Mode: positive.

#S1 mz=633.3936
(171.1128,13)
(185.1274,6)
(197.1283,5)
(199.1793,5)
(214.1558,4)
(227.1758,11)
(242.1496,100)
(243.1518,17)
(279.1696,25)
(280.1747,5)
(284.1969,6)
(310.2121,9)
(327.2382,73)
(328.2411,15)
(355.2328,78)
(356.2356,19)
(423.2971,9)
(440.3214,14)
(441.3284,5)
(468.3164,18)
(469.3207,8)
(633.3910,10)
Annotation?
Likely formula C32H52N6O7 ([M+H]+, ion C32H53N6O7+). Confidence 0.99. It comes off at 384 s.

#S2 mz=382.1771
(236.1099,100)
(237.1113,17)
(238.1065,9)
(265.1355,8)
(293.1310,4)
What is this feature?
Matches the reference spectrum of Lipothiazole B. Formula C18H27N3O4S, ion [M+H]+, structure CCCCCCCc1nc(C=CC(O)=NCC(O)=NC(C)C(=O)O)cs1. Ambiguous: CCCCCCCc1nc(CCC(=O)N=CC(=O)NC(C)C(=O)O)cs1 fits too. It comes off at 593 s.

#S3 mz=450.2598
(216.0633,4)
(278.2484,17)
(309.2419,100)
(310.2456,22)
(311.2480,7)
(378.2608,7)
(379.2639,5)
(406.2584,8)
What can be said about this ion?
Lipid: LPE 16:2 (C21H40NO7P, [M+H]+). Double-bond position and branching are not determined. It comes off at 659 s.

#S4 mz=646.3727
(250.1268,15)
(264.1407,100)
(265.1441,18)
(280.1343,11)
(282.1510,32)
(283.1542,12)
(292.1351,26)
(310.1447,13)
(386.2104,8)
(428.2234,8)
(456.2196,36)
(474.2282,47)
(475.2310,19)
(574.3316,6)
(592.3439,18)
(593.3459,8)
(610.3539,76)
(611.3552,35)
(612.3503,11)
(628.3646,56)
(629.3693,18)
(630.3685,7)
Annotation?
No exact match. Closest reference: Thuggacin A, CC=C(C)C=C(C)C(O)C(C)C(O)C(O)C1CC=CC=CC(O)CC(O)C(C)c2nc(cs2)C=C(CCCCCC)C(=O)O1 ([M+H]+ 632.3616), shifted by +14.0157 (+CH2). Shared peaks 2, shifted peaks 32. Formula C36H55NO7S, [M+H]+. Suggests one more CH2 (methylated form or homolog). It comes off at 845 s.

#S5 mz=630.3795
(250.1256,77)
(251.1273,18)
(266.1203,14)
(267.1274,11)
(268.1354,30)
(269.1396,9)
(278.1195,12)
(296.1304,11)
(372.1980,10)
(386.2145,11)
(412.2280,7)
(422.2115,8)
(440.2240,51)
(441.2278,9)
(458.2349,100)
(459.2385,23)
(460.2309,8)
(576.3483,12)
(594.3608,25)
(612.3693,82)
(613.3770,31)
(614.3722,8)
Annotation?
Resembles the [M+H]+ spectrum of Thuggacin A (CC=C(C)C=C(C)C(O)C(C)C(O)C(O)C1CC=CC=CC(O)CC(O)C(C)c2nc(cs2)C=C(CCCCCC)C(=O)O1, m/z 632.3616); the precursor differs by +CH2 -O. (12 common, 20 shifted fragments) So [M+H]+ of C36H55NO6S. The formula is firmer than the structure. It comes off at 896 s.

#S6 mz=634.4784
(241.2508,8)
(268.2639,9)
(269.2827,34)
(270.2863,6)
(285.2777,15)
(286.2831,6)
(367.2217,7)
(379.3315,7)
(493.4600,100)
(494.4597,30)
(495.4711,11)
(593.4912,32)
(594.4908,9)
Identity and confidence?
Likely formula C34H68NO7P ([M+H]+, ion C34H69NO7P+). Class: Glycerophospholipids. Confidence 0.98. It comes off at 1202 s.

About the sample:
Organism or sample type: Sorangium cellulosum
Instrument: maXis 4G
Preparation in this study: Culture extracts (pools of three biological replicates) and medium blank extracts; LC-MS on maXis 4G qTOF, auto-MS2 versus SPL-MS2 acquisition.
Study design: Method development for SPL-MS2, a data acquisition approach for LC-MS2 of myxobacterial extracts, compared with standard auto-MS2. Two Sorangium cellulosum strains were grown in several media, and extracts pooled from three biological replicates were measured in technical triplicate, together with medium blanks.
Medium: P medium
Extract: culture extract
Method: SPL-MS2
Strain: So ceGT47
Title: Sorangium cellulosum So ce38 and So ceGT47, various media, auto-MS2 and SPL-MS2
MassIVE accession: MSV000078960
